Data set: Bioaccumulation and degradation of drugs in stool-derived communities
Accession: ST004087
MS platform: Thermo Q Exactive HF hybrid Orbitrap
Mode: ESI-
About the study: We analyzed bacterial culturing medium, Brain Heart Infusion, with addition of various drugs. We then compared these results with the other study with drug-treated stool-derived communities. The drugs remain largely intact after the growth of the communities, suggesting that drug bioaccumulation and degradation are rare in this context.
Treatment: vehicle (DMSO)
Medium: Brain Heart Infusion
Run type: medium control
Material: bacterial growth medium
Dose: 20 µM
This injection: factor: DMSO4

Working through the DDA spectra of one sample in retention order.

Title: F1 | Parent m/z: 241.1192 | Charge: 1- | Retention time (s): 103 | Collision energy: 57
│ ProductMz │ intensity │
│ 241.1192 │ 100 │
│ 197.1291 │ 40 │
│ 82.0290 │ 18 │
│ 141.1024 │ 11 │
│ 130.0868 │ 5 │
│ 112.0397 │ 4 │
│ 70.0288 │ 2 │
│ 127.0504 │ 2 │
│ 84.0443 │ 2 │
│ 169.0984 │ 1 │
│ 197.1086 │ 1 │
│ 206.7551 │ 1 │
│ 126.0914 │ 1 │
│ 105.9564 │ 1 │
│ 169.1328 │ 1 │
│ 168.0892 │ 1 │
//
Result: Ion C11H17N2O4-, likely [M-H]- of C11H18N2O4; structure open. Likely class: Carboxylic acids and derivatives.
Peaks: 70.0288: C3H4NO-; 82.0290: C4H4NO-; 112.0397: C5H6NO2-; 127.0504: C5H7N2O2-; 130.0868: C6H12NO2-; 141.1024: C7H13N2O-; 197.1291: C10H17N2O2-; 241.1192: precursor
Possible structures for C11H18N2O4 [M-H]- (probability): Pyroglutamylleucine, CC(C)CC(NC(=O)C1CCC(=O)N1)C(=O)O, p=0.41; PyroglutamylIsoleucine, CCC(C)C(NC(=O)C1CCC(=O)N1)C(=O)O, p=0.28; 2-[(5-oxopyrrolidine-2-carbonyl)amino]hexanoic acid, CCCCC(NC(=O)C1CCC(=O)N1)C(=O)O, p=0.05; none of these, p=0.26

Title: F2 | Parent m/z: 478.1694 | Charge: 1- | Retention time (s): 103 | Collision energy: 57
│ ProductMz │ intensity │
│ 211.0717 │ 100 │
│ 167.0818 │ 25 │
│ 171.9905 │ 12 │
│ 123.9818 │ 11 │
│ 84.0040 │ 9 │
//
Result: Not annotated.

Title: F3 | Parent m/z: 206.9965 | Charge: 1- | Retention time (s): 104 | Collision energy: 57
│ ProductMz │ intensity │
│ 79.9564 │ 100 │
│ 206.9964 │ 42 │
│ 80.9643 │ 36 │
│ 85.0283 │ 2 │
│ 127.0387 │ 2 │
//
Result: Ion C6H7O6S-, likely [M-H]- of C6H8O6S; structure open.
Peaks: 80.9643: HO3S-; 206.9964: precursor
Possible structures for C6H8O6S [M-H]- (probability): furaneol sulfate, CC1=C(OS(=O)(=O)O)C(=O)C(C)O1, p=0.10; 4.5-Dimethyl-3-hydroxy-2,5-dihydrofuran-2-one sulfate, CC1=C(OS(=O)(=O)O)C(=O)OC1C, p=0.08; none of these, p=0.82

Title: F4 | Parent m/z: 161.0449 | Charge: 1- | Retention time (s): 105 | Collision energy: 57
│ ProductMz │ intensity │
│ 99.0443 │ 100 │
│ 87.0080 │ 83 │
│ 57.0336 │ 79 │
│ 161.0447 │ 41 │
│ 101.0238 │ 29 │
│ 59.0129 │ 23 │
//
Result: The ion is C6H9O5-.
Peaks: 57.0336: C3H5O-; 59.0129: C2H3O2-; 87.0080: C3H3O3-; 99.0443: C5H7O2-; 101.0238: C4H5O3-; 161.0447: precursor

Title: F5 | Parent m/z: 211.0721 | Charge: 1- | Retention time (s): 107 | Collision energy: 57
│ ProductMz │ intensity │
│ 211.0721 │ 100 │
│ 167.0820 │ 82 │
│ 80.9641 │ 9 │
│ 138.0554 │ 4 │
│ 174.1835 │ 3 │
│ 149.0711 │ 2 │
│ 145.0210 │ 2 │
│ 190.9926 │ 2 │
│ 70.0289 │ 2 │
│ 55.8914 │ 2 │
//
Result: Ion C9H11N2O4-, likely [M-H]- of C9H12N2O4; structure open.
Peaks: 138.0554: C7H8NO2-; 167.0820: C8H11N2O2-; 211.0721: precursor

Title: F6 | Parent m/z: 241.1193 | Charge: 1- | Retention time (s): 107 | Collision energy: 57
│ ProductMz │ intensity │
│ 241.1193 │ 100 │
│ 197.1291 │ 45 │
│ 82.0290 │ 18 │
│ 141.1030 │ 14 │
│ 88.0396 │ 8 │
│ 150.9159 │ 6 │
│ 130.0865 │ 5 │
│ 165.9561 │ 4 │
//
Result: Ion C11H17N2O4-, likely [M-H]- of C11H18N2O4; structure open. Likely class: Carboxylic acids and derivatives.
Peaks: 82.0290: C4H4NO-; 88.0396: C3H6NO2-; 130.0865: C6H12NO2-; 141.1030: C7H13N2O-; 197.1291: C10H17N2O2-; 241.1193: precursor
Possible structures for C11H18N2O4 [M-H]- (probability): Pyroglutamylleucine, CC(C)CC(NC(=O)C1CCC(=O)N1)C(=O)O, p=0.28; PyroglutamylIsoleucine, CCC(C)C(NC(=O)C1CCC(=O)N1)C(=O)O, p=0.10; none of these, p=0.62

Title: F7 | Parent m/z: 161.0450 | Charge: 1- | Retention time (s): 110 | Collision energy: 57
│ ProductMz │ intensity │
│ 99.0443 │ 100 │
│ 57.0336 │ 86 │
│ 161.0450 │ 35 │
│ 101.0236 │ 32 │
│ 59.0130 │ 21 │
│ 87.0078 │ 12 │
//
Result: The ion is C6H9O5-. Likely class: Fatty Acyls.
Peaks: 57.0336: C3H5O-; 59.0130: C2H3O2-; 87.0078: C3H3O3-; 99.0443: C5H7O2-; 101.0236: C4H5O3-; 161.0450: precursor

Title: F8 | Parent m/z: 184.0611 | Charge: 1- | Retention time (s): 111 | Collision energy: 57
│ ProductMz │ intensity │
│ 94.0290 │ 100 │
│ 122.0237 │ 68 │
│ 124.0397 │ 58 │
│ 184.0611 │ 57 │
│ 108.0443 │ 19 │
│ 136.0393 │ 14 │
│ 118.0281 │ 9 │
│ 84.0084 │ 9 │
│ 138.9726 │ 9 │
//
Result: The ion is C8H10NO4-.
Peaks: 84.0084: C3H2NO2-; 94.0290: C5H4NO-; 108.0443: C6H6NO-; 118.0281: C7H4NO-; 122.0237: C6H4NO2-; 124.0397: C6H6NO2-; 136.0393: C7H6NO2-; 184.0611: precursor

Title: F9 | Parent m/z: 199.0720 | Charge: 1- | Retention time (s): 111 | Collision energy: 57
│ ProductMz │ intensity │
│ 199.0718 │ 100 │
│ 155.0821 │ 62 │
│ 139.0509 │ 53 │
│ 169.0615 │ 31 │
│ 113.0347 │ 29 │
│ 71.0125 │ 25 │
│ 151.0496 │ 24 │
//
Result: The ion is C8H11N2O4-.
Peaks: 71.0125: C3H3O2-; 113.0347: C4H5N2O2-; 139.0509: C6H7N2O2-; 151.0496: C7H7N2O2-; 155.0821: C7H11N2O2-; 169.0615: C7H9N2O3-; 199.0718: precursor

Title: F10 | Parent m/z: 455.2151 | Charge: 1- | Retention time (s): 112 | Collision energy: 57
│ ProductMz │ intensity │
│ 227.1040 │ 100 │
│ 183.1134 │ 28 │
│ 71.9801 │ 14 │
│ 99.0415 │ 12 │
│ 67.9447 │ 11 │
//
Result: The ion is C20H31N4O8-. Likely class: Carboxylic acids and derivatives. This ion alone may not settle the call.
Peaks: 183.1134: C9H15N2O2-

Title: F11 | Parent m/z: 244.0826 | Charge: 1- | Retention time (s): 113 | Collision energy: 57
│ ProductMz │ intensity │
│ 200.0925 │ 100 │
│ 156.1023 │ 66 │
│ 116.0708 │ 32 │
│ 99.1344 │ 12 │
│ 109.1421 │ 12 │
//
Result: Ion C10H14NO6-, likely [M-H]- of C10H15NO6; structure open. Likely class: Carboxylic acids and derivatives.
Peaks: 116.0708: C5H10NO2-; 156.1023: C8H14NO2-; 200.0925: C9H14NO4-

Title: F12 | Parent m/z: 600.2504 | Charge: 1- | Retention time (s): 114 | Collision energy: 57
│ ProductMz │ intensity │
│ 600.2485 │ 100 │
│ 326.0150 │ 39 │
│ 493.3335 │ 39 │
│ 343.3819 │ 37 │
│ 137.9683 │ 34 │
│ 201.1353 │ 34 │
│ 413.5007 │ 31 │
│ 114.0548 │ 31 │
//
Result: No annotation.

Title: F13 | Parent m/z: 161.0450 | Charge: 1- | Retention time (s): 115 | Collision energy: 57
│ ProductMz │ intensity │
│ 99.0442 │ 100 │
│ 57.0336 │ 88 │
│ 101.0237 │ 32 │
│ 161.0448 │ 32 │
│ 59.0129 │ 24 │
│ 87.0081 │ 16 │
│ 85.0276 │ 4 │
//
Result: The ion is C6H9O5-. Likely class: Fatty Acyls.
Peaks: 57.0336: C3H5O-; 59.0129: C2H3O2-; 85.0276: C4H5O2-; 87.0081: C3H3O3-; 99.0442: C5H7O2-; 101.0237: C4H5O3-; 161.0448: precursor

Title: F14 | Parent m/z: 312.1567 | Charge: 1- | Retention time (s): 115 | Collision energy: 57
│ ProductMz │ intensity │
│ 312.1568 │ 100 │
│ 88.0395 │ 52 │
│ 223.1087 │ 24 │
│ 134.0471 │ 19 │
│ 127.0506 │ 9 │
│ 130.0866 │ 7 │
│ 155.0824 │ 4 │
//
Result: The ion is C14H22N3O5-.
Peaks: 88.0395: C3H6NO2-; 127.0506: C5H7N2O2-; 130.0866: C6H12NO2-; 155.0824: C7H11N2O2-; 223.1087: C11H15N2O3-; 312.1568: precursor

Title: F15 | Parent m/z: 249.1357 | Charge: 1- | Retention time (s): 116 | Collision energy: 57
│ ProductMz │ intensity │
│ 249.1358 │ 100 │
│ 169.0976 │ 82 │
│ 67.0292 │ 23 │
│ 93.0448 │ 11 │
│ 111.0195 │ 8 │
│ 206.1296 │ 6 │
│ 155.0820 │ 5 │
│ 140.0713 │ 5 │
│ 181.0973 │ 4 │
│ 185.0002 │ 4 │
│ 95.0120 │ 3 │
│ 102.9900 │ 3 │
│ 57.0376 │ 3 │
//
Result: The ion is C12H17N4O2-. Likely class: Carboxylic acids and derivatives.
Peaks: 67.0292: C3H3N2-; 93.0448: C5H5N2-; 111.0195: C4H3N2O2-; 140.0713: C7H10NO2-; 155.0820: C7H11N2O2-; 169.0976: C8H13N2O2-; 181.0973: C9H13N2O2-; 206.1296: C11H16N3O-; 249.1358: precursor

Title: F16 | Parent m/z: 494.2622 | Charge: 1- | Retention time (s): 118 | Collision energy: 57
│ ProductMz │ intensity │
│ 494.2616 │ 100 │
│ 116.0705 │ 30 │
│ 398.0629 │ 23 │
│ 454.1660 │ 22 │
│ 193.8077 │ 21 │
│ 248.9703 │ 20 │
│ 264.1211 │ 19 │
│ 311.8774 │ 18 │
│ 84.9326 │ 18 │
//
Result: Unknown.

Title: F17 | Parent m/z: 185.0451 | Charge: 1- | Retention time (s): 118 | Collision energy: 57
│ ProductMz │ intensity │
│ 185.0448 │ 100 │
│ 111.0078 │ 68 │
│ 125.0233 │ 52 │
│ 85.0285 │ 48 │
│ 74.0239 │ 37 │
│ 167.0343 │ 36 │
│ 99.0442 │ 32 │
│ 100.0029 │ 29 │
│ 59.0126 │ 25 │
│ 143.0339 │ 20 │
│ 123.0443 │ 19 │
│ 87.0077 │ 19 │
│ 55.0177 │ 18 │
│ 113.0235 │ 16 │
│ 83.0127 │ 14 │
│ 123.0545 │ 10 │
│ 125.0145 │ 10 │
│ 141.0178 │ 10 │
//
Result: The ion is best explained as C8H9O5-.
Peaks: 55.0177: C3H3O-; 59.0126: C2H3O2-; 83.0127: C4H3O2-; 85.0285: C4H5O2-; 87.0077: C3H3O3-; 99.0442: C5H7O2-; 111.0078: C5H3O3-; 113.0235: C5H5O3-; 123.0443: C7H7O2-; 125.0233: C6H5O3-; 141.0178: C6H5O4-; 143.0339: C6H7O4-; 167.0343: C8H7O4-; 185.0448: precursor

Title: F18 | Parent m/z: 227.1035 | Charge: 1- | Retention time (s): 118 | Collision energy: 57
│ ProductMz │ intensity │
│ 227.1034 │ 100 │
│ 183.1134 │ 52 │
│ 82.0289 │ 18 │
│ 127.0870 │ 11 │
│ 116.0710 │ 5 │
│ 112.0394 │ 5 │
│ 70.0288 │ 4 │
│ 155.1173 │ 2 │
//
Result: The ion is C10H15N2O4-. Likely class: Carboxylic acids and derivatives.
Peaks: 70.0288: C3H4NO-; 82.0289: C4H4NO-; 112.0394: C5H6NO2-; 116.0710: C5H10NO2-; 127.0870: C6H11N2O-; 183.1134: C9H15N2O2-; 227.1034: precursor

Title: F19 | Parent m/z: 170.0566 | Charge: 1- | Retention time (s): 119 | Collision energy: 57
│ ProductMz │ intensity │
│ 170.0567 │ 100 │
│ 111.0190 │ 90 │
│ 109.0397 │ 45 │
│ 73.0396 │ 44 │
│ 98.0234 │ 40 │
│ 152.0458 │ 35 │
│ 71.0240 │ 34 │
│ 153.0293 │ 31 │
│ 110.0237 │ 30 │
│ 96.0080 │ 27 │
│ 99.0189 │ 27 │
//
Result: The ion is C6H8N3O3-. Likely class: Carboxylic acids and derivatives.
Peaks: 71.0240: C2H3N2O-; 73.0396: C2H5N2O-; 96.0080: C4H2NO2-; 98.0234: C4H4NO2-; 99.0189: C3H3N2O2-; 109.0397: C5H5N2O-; 110.0237: C5H4NO2-; 111.0190: C4H3N2O2-; 152.0458: C6H6N3O2-; 153.0293: C6H5N2O3-; 170.0567: precursor

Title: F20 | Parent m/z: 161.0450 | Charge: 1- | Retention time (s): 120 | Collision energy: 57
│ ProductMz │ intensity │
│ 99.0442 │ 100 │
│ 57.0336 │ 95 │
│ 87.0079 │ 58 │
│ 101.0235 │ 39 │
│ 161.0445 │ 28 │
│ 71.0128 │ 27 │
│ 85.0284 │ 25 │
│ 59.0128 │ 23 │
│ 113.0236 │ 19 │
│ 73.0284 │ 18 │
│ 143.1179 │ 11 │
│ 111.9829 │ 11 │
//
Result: The ion is C6H9O5-.
Peaks: 57.0336: C3H5O-; 59.0128: C2H3O2-; 71.0128: C3H3O2-; 73.0284: C3H5O2-; 85.0284: C4H5O2-; 87.0079: C3H3O3-; 99.0442: C5H7O2-; 101.0235: C4H5O3-; 113.0236: C5H5O3-; 161.0445: precursor

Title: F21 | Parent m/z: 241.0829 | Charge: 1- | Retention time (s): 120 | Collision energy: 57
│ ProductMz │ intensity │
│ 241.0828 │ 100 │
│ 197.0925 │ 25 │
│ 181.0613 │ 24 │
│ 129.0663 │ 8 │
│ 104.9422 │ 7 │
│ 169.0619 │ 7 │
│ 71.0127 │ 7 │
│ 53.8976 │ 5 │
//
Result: The ion is C10H13N2O5-.
Peaks: 71.0127: C3H3O2-; 129.0663: C5H9N2O2-; 169.0619: C7H9N2O3-; 181.0613: C8H9N2O3-; 197.0925: C9H13N2O3-; 241.0828: precursor

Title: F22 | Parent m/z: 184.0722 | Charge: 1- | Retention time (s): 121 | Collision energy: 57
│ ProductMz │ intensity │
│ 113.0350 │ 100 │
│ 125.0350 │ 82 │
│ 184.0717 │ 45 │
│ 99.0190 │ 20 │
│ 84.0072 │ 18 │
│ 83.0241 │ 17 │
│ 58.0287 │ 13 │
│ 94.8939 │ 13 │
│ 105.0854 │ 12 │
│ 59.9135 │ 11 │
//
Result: Ion C7H10N3O3-, likely [M-H]- of C7H11N3O3; structure open. Likely class: Carboxylic acids and derivatives.
Peaks: 58.0287: C2H4NO-; 83.0241: C3H3N2O-; 84.0072: C3H2NO2-; 99.0190: C3H3N2O2-; 113.0350: C4H5N2O2-; 125.0350: C5H5N2O2-; 184.0717: precursor
Possible structures for C7H11N3O3 [M-H]- (probability): 3-[(2S)-3,6-dioxopiperazin-2-yl]propanamide, NC(=O)CCC1NC(=O)CNC1=O (in silico), p=0.15; 2-(5-methyl-3,6-dioxopiperazin-2-yl)acetamide, CC1NC(=O)C(CC(N)=O)NC1=O, p=0.03; none of these, p=0.82

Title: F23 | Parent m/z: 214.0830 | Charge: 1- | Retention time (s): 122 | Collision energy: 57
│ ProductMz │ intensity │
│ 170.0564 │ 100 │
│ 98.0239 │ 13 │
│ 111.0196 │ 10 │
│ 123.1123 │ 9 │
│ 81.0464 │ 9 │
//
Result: Ion C8H12N3O4-, likely [M-H]- of C8H13N3O4; structure open.
Peaks: 81.0464: C4H5N2-; 98.0239: C4H4NO2-; 111.0196: C4H3N2O2-; 170.0564: C6H8N3O3-
Possible structures for C8H13N3O4 [M-H]- (probability): CC(O)C1NC(=O)C(CC(N)=O)NC1=O (in silico), p=0.08; CC(O)C1NC(=O)CNC(=O)CNC1=O (in silico), p=0.06; none of these, p=0.86

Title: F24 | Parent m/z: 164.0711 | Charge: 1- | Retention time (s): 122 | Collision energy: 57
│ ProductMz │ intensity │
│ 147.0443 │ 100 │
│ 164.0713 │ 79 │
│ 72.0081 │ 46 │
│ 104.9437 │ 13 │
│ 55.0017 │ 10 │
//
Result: Ion C9H10NO2-, likely [M-H]- of C9H11NO2; structure open.
Peaks: 72.0081: C2H2NO2-; 147.0443: C9H7O2-; 164.0713: precursor
Possible structures for C9H11NO2 [M-H]- (probability): Phenylalanine, NC(Cc1ccccc1)C(=O)O, p=0.14; none of these, p=0.86

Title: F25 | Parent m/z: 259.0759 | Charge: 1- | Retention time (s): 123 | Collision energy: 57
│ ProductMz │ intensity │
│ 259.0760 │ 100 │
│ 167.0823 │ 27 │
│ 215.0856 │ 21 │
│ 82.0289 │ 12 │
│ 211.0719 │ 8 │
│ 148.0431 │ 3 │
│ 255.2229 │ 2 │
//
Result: The ion is C10H15N2O4S-. Likely class: Carboxylic acids and derivatives.
Peaks: 82.0289: C4H4NO-; 148.0431: C5H10NO2S-; 167.0823: C8H11N2O2-; 211.0719: C9H11N2O4-; 215.0856: C9H15N2O2S-; 259.0760: precursor

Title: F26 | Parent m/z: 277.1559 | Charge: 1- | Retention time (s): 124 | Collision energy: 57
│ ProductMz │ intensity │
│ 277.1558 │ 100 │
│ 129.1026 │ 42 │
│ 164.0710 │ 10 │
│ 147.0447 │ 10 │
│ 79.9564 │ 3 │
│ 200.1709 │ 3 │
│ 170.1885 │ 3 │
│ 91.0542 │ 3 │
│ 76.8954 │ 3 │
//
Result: The ion is C15H21N2O3-. Likely class: Carboxylic acids and derivatives.
Peaks: 91.0542: C7H7-; 129.1026: C6H13N2O-; 147.0447: C9H7O2-; 164.0710: C9H10NO2-; 277.1558: precursor

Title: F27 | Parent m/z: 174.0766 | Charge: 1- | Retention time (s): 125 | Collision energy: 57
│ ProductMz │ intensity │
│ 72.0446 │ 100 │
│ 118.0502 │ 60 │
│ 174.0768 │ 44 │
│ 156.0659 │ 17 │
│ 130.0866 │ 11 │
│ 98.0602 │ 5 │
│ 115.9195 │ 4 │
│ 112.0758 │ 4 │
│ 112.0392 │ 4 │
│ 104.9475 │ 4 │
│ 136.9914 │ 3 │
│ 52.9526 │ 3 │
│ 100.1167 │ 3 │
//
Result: The ion is C7H12NO4-. Likely class: Carboxylic acids and derivatives.
Peaks: 72.0446: C3H6NO-; 98.0602: C5H8NO-; 118.0502: C4H8NO3-; 130.0866: C6H12NO2-; 156.0659: C7H10NO3-; 174.0768: precursor

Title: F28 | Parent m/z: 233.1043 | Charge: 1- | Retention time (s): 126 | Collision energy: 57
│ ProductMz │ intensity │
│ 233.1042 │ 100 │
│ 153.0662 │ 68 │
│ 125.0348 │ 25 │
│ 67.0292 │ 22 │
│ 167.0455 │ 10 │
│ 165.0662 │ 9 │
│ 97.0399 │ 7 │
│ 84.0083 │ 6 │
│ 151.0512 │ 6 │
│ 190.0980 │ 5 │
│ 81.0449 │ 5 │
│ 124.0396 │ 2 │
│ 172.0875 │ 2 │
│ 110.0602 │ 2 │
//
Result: C11H14N4O2, [M-H]-: Cyclo(his-pro) or an isomer (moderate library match). O=C1NC(Cc2cnc[nH]2)C(=O)N2CCCC12. Class: Organic acids and derivatives / Carboxylic acids and derivatives.
Peaks: 67.0292: C3H3N2-; 81.0449: C4H5N2-; 84.0083: C3H2NO2-; 97.0399: C4H5N2O-; 125.0348: C5H5N2O2-; 151.0512: C7H7N2O2-; 153.0662: C7H9N2O2-; 165.0662: C8H9N2O2-; 190.0980: C10H12N3O-; 233.1042: precursor

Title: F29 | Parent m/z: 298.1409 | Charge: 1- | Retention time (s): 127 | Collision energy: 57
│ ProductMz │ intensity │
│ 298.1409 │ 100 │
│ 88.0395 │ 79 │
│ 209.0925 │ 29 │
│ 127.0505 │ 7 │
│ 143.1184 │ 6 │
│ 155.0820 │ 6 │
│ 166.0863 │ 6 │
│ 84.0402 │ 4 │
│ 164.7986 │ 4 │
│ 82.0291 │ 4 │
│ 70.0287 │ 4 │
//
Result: The ion is C13H20N3O5-.
Peaks: 70.0287: C3H4NO-; 82.0291: C4H4NO-; 88.0395: C3H6NO2-; 127.0505: C5H7N2O2-; 143.1184: C7H15N2O-; 155.0820: C7H11N2O2-; 166.0863: C9H12NO2-; 209.0925: C10H13N2O3-; 298.1409: precursor
